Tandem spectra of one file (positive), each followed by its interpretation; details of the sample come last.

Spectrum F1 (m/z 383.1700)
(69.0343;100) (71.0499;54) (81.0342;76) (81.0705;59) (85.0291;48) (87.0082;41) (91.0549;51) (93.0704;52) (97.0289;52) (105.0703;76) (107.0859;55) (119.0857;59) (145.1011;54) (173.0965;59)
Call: Composition C19H27O8+; not identified further. Energy setting: 27.5.
Peak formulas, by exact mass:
- 173.0965: C12H13O+
- 145.1011: C11H13+
- 119.0857: C9H11+
- 107.0859: C8H11+
- 105.0703: C8H9+
- 97.0289: C5H5O2+
- 93.0704: C7H9+
- 91.0549: C7H7+
- 87.0082: C3H3O3+
- 85.0291: C4H5O2+
- 81.0705: C6H9+
- 81.0342: C5H5O+
- 71.0499: C4H7O+
- 69.0343: C4H5O+

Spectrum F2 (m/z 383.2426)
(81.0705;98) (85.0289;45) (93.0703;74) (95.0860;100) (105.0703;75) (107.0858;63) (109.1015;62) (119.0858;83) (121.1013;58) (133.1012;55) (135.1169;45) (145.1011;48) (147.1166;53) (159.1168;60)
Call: Composition C21H35O6+; not identified further. Likely class: Prenol lipids. Energy setting: 27.5.
Peak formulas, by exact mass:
- 159.1168: C12H15+
- 147.1166: C11H15+
- 145.1011: C11H13+
- 135.1169: C10H15+
- 133.1012: C10H13+
- 121.1013: C9H13+
- 119.0858: C9H11+
- 109.1015: C8H13+
- 107.0858: C8H11+
- 105.0703: C8H9+
- 95.0860: C7H11+
- 93.0703: C7H9+
- 85.0289: C4H5O2+
- 81.0705: C6H9+

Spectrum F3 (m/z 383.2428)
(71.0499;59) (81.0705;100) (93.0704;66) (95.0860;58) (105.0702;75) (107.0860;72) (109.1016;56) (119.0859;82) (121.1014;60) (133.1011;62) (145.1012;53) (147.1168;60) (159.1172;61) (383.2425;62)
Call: Composition C21H35O6+; not identified further. Energy setting: 27.5.
Peak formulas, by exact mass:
- 383.2425: C21H35O6+ precursor
- 159.1172: C12H15+
- 147.1168: C11H15+
- 145.1012: C11H13+
- 133.1011: C10H13+
- 121.1014: C9H13+
- 119.0859: C9H11+
- 109.1016: C8H13+
- 107.0860: C8H11+
- 105.0702: C8H9+
- 95.0860: C7H11+
- 93.0704: C7H9+
- 81.0705: C6H9+
- 71.0499: C4H7O+

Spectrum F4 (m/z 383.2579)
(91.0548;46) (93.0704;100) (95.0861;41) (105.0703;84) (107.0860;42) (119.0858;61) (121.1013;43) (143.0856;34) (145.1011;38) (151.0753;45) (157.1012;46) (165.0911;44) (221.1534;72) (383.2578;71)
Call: Composition C25H35O3+; not identified further. Likely class: Prenol lipids. Energy setting: 27.5.
Peak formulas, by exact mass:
- 383.2578: C25H35O3+ precursor
- 221.1534: C14H21O2+
- 165.0911: C10H13O2+
- 157.1012: C12H13+
- 151.0753: C9H11O2+
- 145.1011: C11H13+
- 143.0856: C11H11+
- 121.1013: C9H13+
- 119.0858: C9H11+
- 107.0860: C8H11+
- 105.0703: C8H9+
- 95.0861: C7H11+
- 93.0704: C7H9+
- 91.0548: C7H7+

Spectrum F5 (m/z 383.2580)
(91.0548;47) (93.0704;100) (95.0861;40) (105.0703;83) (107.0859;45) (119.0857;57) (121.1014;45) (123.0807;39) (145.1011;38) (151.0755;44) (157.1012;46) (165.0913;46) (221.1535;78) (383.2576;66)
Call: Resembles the [M+H-H2O]+ spectrum of 5-[2-(furan-3-yl)ethyl]-8-hydroxy-5,6,8a-trimethyl-3,4,4a,6,7,8-hexahydronaphthalene-1-carboxylic acid (CC1CC(O)C2(C)C(C(=O)O)=CCCC2C1(C)CCc1ccoc1, m/z 315.1955); the precursor differs by +C5H8. That gives C25H35O3+. Treat the relationship as a lead only. Energy setting: 27.5.
Peak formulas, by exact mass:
- 383.2576: C25H35O3+ precursor
- 157.1012: C12H13+
- 145.1011: C11H13+
- 123.0807: C8H11O+
- 121.1014: C9H13+
- 119.0857: C9H11+
- 107.0859: C8H11+
- 105.0703: C8H9+
- 95.0861: C7H11+
- 93.0704: C7H9+
- 91.0548: C7H7+

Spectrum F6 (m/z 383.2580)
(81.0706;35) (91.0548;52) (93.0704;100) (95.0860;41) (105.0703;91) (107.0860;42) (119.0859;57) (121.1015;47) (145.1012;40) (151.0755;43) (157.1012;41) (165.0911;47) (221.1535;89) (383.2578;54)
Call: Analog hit: 5-[2-(furan-3-yl)ethyl]-8-hydroxy-5,6,8a-trimethyl-3,4,4a,6,7,8-hexahydronaphthalene-1-carboxylic acid | CC1CC(O)C2(C)C(C(=O)O)=CCCC2C1(C)CCc1ccoc1 | [M+H-H2O]+ | delta +68.0626 | +C5H8. Ion formula C25H35O3+. The scaffold is a hypothesis. Energy setting: 27.5.
Peak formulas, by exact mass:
- 383.2578: C25H35O3+ precursor
- 157.1012: C12H13+
- 145.1012: C11H13+
- 121.1015: C9H13+
- 119.0859: C9H11+
- 107.0860: C8H11+
- 105.0703: C8H9+
- 95.0860: C7H11+
- 93.0704: C7H9+
- 91.0548: C7H7+
- 81.0706: C6H9+

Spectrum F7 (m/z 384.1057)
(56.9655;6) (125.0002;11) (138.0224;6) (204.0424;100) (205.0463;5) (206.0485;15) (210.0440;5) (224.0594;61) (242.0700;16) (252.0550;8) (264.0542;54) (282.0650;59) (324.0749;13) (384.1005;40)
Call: No confident match or formula. Energy setting: 27.5.

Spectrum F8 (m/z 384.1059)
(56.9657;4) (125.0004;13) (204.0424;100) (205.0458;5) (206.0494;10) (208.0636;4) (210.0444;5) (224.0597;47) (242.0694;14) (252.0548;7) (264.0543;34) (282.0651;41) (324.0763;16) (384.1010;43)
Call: No confident match or formula. Energy setting: 27.5.

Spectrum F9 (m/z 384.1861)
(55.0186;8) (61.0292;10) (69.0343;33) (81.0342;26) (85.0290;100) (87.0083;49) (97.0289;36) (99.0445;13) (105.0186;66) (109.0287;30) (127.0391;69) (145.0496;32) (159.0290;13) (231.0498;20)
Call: Ion C15H30NO10+, likely [M+NH4]+ of C15H26O10; structure open. Likely class: Organooxygen compounds. Energy setting: 27.5.
Ranked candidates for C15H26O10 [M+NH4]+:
- CCCCOCCOC1OC(COC(=O)CC(=O)O)C(O)C(O)C1O (in silico) (0.19)
- none of these (0.81)
Peak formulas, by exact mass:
- 159.0290: C6H7O5+
- 145.0496: C6H9O4+
- 127.0391: C6H7O3+
- 109.0287: C6H5O2+
- 105.0186: C3H5O4+
- 99.0445: C5H7O2+
- 97.0289: C5H5O2+
- 87.0083: C3H3O3+
- 85.0290: C4H5O2+
- 81.0342: C5H5O+
- 69.0343: C4H5O+
- 61.0292: C2H5O2+
- 55.0186: C3H3O+

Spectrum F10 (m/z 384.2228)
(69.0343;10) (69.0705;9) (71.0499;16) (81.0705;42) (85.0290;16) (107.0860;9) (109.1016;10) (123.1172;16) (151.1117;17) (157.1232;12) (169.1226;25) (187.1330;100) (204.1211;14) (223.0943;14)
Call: Ion C16H34NO9+, likely [M+NH4]+ of C16H30O9; structure open. Energy setting: 27.5.
Peak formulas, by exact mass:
- 187.1330: C10H19O3+
- 169.1226: C10H17O2+
- 157.1232: C9H17O2+
- 151.1117: C10H15O+
- 123.1172: C9H15+
- 109.1016: C8H13+
- 107.0860: C8H11+
- 85.0290: C4H5O2+
- 81.0705: C6H9+
- 71.0499: C4H7O+
- 69.0705: C5H9+
- 69.0343: C4H5O+

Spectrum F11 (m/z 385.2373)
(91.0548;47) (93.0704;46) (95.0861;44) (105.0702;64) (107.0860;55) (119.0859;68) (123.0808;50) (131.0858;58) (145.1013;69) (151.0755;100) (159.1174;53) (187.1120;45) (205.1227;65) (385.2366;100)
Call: Composition C24H33O4+; not identified further. Energy setting: 27.5.
Peak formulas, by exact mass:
- 385.2366: C24H33O4+ precursor
- 205.1227: C13H17O2+
- 187.1120: C13H15O+
- 159.1174: C12H15+
- 151.0755: C9H11O2+
- 145.1013: C11H13+
- 131.0858: C10H11+
- 123.0808: C8H11O+
- 119.0859: C9H11+
- 107.0860: C8H11+
- 105.0702: C8H9+
- 95.0861: C7H11+
- 93.0704: C7H9+
- 91.0548: C7H7+

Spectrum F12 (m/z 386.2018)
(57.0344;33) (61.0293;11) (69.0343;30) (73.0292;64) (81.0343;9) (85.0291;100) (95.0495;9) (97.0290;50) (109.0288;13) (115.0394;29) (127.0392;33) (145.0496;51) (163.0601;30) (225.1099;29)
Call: Ion C15H32NO10+, likely [M+NH4]+ of C15H28O10; structure open. Energy setting: 27.5.
Peak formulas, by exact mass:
- 163.0601: C6H11O5+
- 145.0496: C6H9O4+
- 127.0392: C6H7O3+
- 115.0394: C5H7O3+
- 109.0288: C6H5O2+
- 97.0290: C5H5O2+
- 95.0495: C6H7O+
- 85.0291: C4H5O2+
- 81.0343: C5H5O+
- 73.0292: C3H5O2+
- 69.0343: C4H5O+
- 61.0293: C2H5O2+
- 57.0344: C3H5O+

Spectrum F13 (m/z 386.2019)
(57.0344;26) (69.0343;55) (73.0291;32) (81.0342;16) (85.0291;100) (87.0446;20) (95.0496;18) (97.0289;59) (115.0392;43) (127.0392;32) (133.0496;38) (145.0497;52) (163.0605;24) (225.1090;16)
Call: Ion C15H32NO10+, likely [M+NH4]+ of C15H28O10; structure open. Energy setting: 27.5.
Peak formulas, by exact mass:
- 163.0605: C6H11O5+
- 145.0497: C6H9O4+
- 133.0496: C5H9O4+
- 127.0392: C6H7O3+
- 115.0392: C5H7O3+
- 97.0289: C5H5O2+
- 95.0496: C6H7O+
- 87.0446: C4H7O2+
- 85.0291: C4H5O2+
- 81.0342: C5H5O+
- 73.0291: C3H5O2+
- 69.0343: C4H5O+
- 57.0344: C3H5O+

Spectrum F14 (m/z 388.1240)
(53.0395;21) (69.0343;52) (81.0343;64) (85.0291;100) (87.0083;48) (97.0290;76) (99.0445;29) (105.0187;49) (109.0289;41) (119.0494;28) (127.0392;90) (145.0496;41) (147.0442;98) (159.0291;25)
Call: Composition C16H22NO10+; not identified further. Energy setting: 27.5.
Peak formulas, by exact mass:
- 159.0291: C6H7O5+
- 147.0442: C9H7O2+
- 145.0496: C6H9O4+
- 127.0392: C6H7O3+
- 119.0494: C8H7O+
- 109.0289: C6H5O2+
- 105.0187: C3H5O4+
- 99.0445: C5H7O2+
- 97.0290: C5H5O2+
- 87.0083: C3H3O3+
- 85.0291: C4H5O2+
- 81.0343: C5H5O+
- 69.0343: C4H5O+
- 53.0395: C4H5+

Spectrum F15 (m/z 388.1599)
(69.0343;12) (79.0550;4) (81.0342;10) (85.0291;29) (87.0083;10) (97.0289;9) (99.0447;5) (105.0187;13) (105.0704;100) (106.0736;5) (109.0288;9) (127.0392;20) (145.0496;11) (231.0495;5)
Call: Ion C17H26NO9+, likely [M+NH4]+ of C17H22O9; structure open. Energy setting: 27.5.
Ranked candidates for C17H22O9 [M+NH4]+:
- CC(OC1OC(COC(=O)CC(=O)O)C(O)C(O)C1O)c1ccccc1 (in silico) (0.19)
- O=C(O)CC(=O)OCC1OC(OCCc2ccccc2)C(O)C(O)C1O (in silico) (0.03)
- none of these (0.78)
Peak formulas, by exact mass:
- 145.0496: C6H9O4+
- 127.0392: C6H7O3+
- 109.0288: C6H5O2+
- 105.0704: C8H9+
- 105.0187: C3H5O4+
- 99.0447: C5H7O2+
- 97.0289: C5H5O2+
- 87.0083: C3H3O3+
- 85.0291: C4H5O2+
- 81.0342: C5H5O+
- 79.0550: C6H7+
- 69.0343: C4H5O+

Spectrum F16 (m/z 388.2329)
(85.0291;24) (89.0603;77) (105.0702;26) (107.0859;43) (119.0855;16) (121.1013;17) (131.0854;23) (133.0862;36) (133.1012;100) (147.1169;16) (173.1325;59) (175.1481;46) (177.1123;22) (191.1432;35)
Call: Ion C19H34NO7+, likely [M+NH4]+ of C19H30O7; structure open. Energy setting: 27.5.
Ranked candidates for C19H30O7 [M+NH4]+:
- CC(=O)C=CC1C(C)=CC(OC2OC(CO)C(O)C(O)C2O)CC1(C)C (0.16)
- none of these (0.84)
Peak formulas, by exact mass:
- 191.1432: C13H19O+
- 177.1123: C8H17O4+
- 175.1481: C13H19+
- 173.1325: C13H17+
- 147.1169: C11H15+
- 133.1012: C10H13+
- 133.0862: C6H13O3+
- 131.0854: C10H11+
- 121.1013: C9H13+
- 119.0855: C9H11+
- 107.0859: C8H11+
- 105.0702: C8H9+
- 89.0603: C4H9O2+
- 85.0291: C4H5O2+

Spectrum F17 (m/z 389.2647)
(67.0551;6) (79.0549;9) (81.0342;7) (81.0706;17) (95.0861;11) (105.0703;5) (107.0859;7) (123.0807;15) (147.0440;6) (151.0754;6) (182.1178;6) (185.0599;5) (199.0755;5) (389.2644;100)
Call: Level 4: C19H36N2O6 | [M+H]+. Energy setting: 27.5.
Peak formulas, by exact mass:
- 389.2644: C19H37N2O6+ precursor
- 199.0755: C13H11O2+
- 185.0599: C12H9O2+
- 182.1178: C10H16NO2+
- 151.0754: C9H11O2+
- 147.0440: C9H7O2+
- 123.0807: C8H11O+
- 107.0859: C8H11+
- 105.0703: C8H9+
- 95.0861: C7H11+
- 81.0706: C6H9+
- 81.0342: C5H5O+
- 79.0549: C6H7+
- 67.0551: C5H7+

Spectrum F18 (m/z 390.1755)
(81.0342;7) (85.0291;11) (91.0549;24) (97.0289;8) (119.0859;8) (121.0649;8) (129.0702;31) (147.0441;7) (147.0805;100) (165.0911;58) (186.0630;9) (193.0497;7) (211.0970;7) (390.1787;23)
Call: Ion C17H28NO9+, likely [M+NH4]+ of C17H24O9; structure open. Energy setting: 27.5.
Peak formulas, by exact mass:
- 390.1787: C17H28NO9+ precursor
- 211.0970: C11H15O4+
- 193.0497: C10H9O4+
- 165.0911: C10H13O2+
- 147.0805: C10H11O+
- 147.0441: C9H7O2+
- 129.0702: C10H9+
- 121.0649: C8H9O+
- 119.0859: C9H11+
- 97.0289: C5H5O2+
- 91.0549: C7H7+
- 85.0291: C4H5O2+
- 81.0342: C5H5O+

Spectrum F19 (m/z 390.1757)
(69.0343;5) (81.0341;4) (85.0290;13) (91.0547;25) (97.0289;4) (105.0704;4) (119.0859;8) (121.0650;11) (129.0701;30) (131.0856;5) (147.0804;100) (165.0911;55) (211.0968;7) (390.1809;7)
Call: Ion C17H28NO9+, likely [M+NH4]+ of C17H24O9; structure open. Energy setting: 27.5.
Peak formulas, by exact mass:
- 390.1809: C17H28NO9+ precursor
- 211.0968: C11H15O4+
- 165.0911: C10H13O2+
- 147.0804: C10H11O+
- 131.0856: C10H11+
- 129.0701: C10H9+
- 121.0650: C8H9O+
- 119.0859: C9H11+
- 105.0704: C8H9+
- 97.0289: C5H5O2+
- 91.0547: C7H7+
- 85.0290: C4H5O2+
- 69.0343: C4H5O+

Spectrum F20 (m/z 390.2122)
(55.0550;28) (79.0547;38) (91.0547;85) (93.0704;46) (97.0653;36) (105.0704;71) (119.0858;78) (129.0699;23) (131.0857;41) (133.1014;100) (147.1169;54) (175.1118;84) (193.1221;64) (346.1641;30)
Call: Composition C18H32NO8+; not identified further. Energy setting: 27.5.
Peak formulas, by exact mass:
- 346.1641: C16H26O8+•
- 193.1221: C12H17O2+
- 175.1118: C12H15O+
- 147.1169: C11H15+
- 133.1014: C10H13+
- 131.0857: C10H11+
- 129.0699: C10H9+
- 119.0858: C9H11+
- 105.0704: C8H9+
- 97.0653: C6H9O+
- 93.0704: C7H9+
- 91.0547: C7H7+
- 79.0547: C6H7+
- 55.0550: C4H7+

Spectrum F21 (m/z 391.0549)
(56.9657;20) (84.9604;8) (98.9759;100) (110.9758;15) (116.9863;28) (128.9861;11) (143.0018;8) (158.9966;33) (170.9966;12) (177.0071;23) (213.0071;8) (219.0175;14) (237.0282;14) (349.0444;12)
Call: Not annotated. Energy setting: 27.5.

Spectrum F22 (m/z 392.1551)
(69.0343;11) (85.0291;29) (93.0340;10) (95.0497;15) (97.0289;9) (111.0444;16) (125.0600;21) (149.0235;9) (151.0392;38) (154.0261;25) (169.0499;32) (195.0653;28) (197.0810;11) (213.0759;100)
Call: Ion C16H26NO10+, likely [M+NH4]+ of C16H22O10; structure open. Energy setting: 27.5.
Peak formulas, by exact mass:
- 213.0759: C10H13O5+
- 197.0810: C10H13O4+
- 195.0653: C10H11O4+
- 169.0499: C8H9O4+
- 154.0261: C7H6O4+•
- 151.0392: C8H7O3+
- 149.0235: C8H5O3+
- 125.0600: C7H9O2+
- 111.0444: C6H7O2+
- 97.0289: C5H5O2+
- 95.0497: C6H7O+
- 93.0340: C6H5O+
- 85.0291: C4H5O2+
- 69.0343: C4H5O+

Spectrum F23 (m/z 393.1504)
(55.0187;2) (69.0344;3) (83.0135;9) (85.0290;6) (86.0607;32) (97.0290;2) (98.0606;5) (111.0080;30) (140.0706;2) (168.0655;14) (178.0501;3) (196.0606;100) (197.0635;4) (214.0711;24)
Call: Tentative composition C15H25N2O10+. Energy setting: 27.5.
Peak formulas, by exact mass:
- 214.0711: C9H12NO5+
- 196.0606: C9H10NO4+
- 168.0655: C8H10NO3+
- 111.0080: C5H3O3+
- 98.0606: C5H8NO+
- 86.0607: C4H8NO+
- 85.0290: C4H5O2+
- 83.0135: C4H3O2+

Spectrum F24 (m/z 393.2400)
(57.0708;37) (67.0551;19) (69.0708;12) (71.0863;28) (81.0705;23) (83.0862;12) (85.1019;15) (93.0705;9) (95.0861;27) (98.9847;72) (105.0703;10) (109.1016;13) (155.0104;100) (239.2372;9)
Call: Composition C19H38O6P+; not identified further. Likely class: Glycerophospholipids. Energy setting: 27.5.
Ranked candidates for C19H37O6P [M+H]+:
- CPA(16:0/0:0), CCCCCCCCCCCCCCCC(=O)OCC1COP(=O)(O)O1 (0.30)
- none of these (0.70)
Peak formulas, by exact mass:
- 239.2372: C16H31O+
- 155.0104: C3H8O5P+
- 109.1016: C8H13+
- 105.0703: C8H9+
- 98.9847: H4O4P+
- 95.0861: C7H11+
- 93.0705: C7H9+
- 85.1019: C6H13+
- 83.0862: C6H11+
- 81.0705: C6H9+
- 71.0863: C5H11+
- 69.0708: C5H9+
- 67.0551: C5H7+
- 57.0708: C4H9+

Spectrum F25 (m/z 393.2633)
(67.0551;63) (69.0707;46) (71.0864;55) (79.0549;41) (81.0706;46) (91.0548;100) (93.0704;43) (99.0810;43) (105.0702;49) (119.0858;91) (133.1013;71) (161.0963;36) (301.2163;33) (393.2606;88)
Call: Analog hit: 4-acetyloxy-8-(3-oxo-2-pent-2-enylcyclopenten-1-yl)octanoic acid | CCC=CCC1=C(CCCCC(CCC(=O)O)OC(C)=O)CCC1=O | [M+H]+ | delta +42.0470 | +C3H6. So [M+H]+ of C23H36O5. Treat the relationship as a lead only. Energy setting: 27.5.
Peak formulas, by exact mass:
- 393.2606: C23H37O5+ precursor
- 161.0963: C11H13O+
- 133.1013: C10H13+
- 119.0858: C9H11+
- 105.0702: C8H9+
- 93.0704: C7H9+
- 91.0548: C7H7+
- 81.0706: C6H9+
- 79.0549: C6H7+
- 69.0707: C5H9+
- 67.0551: C5H7+

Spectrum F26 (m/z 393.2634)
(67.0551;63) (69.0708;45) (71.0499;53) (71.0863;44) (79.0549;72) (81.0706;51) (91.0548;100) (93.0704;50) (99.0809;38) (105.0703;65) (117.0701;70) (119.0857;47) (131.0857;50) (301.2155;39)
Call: Composition C23H37O5+; not identified further. Energy setting: 27.5.
Peak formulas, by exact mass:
- 131.0857: C10H11+
- 119.0857: C9H11+
- 117.0701: C9H9+
- 105.0703: C8H9+
- 99.0809: C6H11O+
- 93.0704: C7H9+
- 91.0548: C7H7+
- 81.0706: C6H9+
- 79.0549: C6H7+
- 71.0863: C5H11+
- 71.0499: C4H7O+
- 69.0708: C5H9+
- 67.0551: C5H7+

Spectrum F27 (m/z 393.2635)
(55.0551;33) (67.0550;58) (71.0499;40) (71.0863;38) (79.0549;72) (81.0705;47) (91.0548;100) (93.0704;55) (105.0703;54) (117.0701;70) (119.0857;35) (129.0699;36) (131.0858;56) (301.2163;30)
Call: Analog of 4-acetyloxy-8-(3-oxo-2-pent-2-enylcyclopenten-1-yl)octanoic acid (CCC=CCC1=C(CCCCC(CCC(=O)O)OC(C)=O)CCC1=O); mass difference +42.0470, +C3H6. That gives C23H36O5 ([M+H]+). Treat the relationship as a lead only. Energy setting: 27.5.
Peak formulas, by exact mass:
- 131.0858: C10H11+
- 129.0699: C10H9+
- 119.0857: C9H11+
- 117.0701: C9H9+
- 105.0703: C8H9+
- 93.0704: C7H9+
- 91.0548: C7H7+
- 81.0705: C6H9+
- 79.0549: C6H7+
- 71.0499: C4H7O+
- 67.0550: C5H7+
- 55.0551: C4H7+

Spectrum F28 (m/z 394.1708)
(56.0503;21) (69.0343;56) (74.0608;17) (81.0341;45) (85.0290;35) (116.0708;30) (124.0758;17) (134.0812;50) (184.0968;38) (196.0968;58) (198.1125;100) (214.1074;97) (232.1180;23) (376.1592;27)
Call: Composition C16H28NO10+; not identified further. Energy setting: 27.5.
Peak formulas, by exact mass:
- 232.1180: C10H18NO5+
- 214.1074: C10H16NO4+
- 198.1125: C10H16NO3+
- 196.0968: C10H14NO3+
- 184.0968: C9H14NO3+
- 134.0812: C5H12NO3+
- 124.0758: C7H10NO+
- 116.0708: C5H10NO2+
- 85.0290: C4H5O2+
- 81.0341: C5H5O+
- 74.0608: C3H8NO+
- 69.0343: C4H5O+
- 56.0503: C3H6N+

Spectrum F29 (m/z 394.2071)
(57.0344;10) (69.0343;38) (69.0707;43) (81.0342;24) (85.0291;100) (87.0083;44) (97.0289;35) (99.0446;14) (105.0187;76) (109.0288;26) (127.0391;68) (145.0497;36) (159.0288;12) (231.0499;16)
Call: Ion C17H32NO9+, likely [M+NH4]+ of C17H28O9; structure open. Energy setting: 27.5.
Ranked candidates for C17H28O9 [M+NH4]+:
- C=CCCCCCCOC1OC(COC(=O)CC(=O)O)C(O)C(O)C1O (in silico) (0.14)
- none of these (0.86)
Peak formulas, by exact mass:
- 159.0288: C6H7O5+
- 145.0497: C6H9O4+
- 127.0391: C6H7O3+
- 109.0288: C6H5O2+
- 105.0187: C3H5O4+
- 99.0446: C5H7O2+
- 97.0289: C5H5O2+
- 87.0083: C3H3O3+
- 85.0291: C4H5O2+
- 81.0342: C5H5O+
- 69.0707: C5H9+
- 69.0343: C4H5O+
- 57.0344: C3H5O+

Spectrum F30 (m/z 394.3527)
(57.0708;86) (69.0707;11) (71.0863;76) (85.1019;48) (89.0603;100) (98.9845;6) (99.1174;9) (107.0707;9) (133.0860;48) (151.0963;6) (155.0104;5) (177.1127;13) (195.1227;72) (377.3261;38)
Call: Ion C21H48NO5+, likely [M+NH4]+ of C21H44O5; structure open. Likely class: Organooxygen compounds. Energy setting: 27.5.
Ranked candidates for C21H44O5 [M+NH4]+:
- 2-[2-[2-(2-tridecoxyethoxy)ethoxy]ethoxy]ethanol, CCCCCCCCCCCCCOCCOCCOCCOCCO (0.30)
- 2-[2-[2-[2-(11-methyldodecoxy)ethoxy]ethoxy]ethoxy]ethanol, CC(C)CCCCCCCCCCOCCOCCOCCOCCO (0.05)
- none of these (0.65)
Peak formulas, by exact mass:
- 377.3261: C21H45O5+ (NH3 lost)
- 195.1227: C8H19O5+
- 151.0963: C6H15O4+
- 107.0707: C4H11O3+
- 99.1174: C7H15+
- 85.1019: C6H13+
- 71.0863: C5H11+
- 69.0707: C5H9+
- 57.0708: C4H9+

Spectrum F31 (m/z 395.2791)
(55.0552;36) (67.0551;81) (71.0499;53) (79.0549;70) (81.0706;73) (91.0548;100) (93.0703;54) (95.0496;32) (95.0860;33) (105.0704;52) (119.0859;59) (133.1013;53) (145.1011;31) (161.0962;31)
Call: Composition C23H39O5+; not identified further. Energy setting: 27.5.
Peak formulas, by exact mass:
- 161.0962: C11H13O+
- 145.1011: C11H13+
- 133.1013: C10H13+
- 119.0859: C9H11+
- 105.0704: C8H9+
- 95.0860: C7H11+
- 95.0496: C6H7O+
- 93.0703: C7H9+
- 91.0548: C7H7+
- 81.0706: C6H9+
- 79.0549: C6H7+
- 71.0499: C4H7O+
- 67.0551: C5H7+
- 55.0552: C4H7+

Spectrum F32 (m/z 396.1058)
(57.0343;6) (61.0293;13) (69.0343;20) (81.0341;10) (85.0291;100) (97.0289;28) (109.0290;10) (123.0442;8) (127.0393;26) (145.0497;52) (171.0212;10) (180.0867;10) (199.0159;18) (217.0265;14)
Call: Ion C15H23ClNO9+, likely [M+NH4]+ of C15H19ClO9; structure open. Energy setting: 27.5.
Peak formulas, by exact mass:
- 217.0265: C9H10ClO4+
- 199.0159: C9H8ClO3+
- 180.0867: C6H14NO5+
- 171.0212: C8H8ClO2+
- 145.0497: C6H9O4+
- 127.0393: C6H7O3+
- 123.0442: C7H7O2+
- 109.0290: C6H5O2+
- 97.0289: C5H5O2+
- 85.0291: C4H5O2+
- 81.0341: C5H5O+
- 69.0343: C4H5O+
- 61.0293: C2H5O2+
- 57.0343: C3H5O+

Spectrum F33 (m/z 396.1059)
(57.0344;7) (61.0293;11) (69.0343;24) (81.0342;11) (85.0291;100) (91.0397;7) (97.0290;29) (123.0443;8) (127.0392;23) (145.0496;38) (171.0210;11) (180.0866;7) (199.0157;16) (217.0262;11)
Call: Ion C15H23ClNO9+, likely [M+NH4]+ of C15H19ClO9; structure open. Energy setting: 27.5.
Peak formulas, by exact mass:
- 217.0262: C9H10ClO4+
- 199.0157: C9H8ClO3+
- 180.0866: C6H14NO5+
- 171.0210: C8H8ClO2+
- 145.0496: C6H9O4+
- 127.0392: C6H7O3+
- 123.0443: C7H7O2+
- 97.0290: C5H5O2+
- 91.0397: C3H7O3+
- 85.0291: C4H5O2+
- 81.0342: C5H5O+
- 69.0343: C4H5O+
- 61.0293: C2H5O2+
- 57.0344: C3H5O+

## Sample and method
Organism listed for the study: Lygodium japonicum
Mass spectrometer: Q Exactive
Project: Reference metabolome of Lygodium japonicum, several tissues, redundant spectra removed
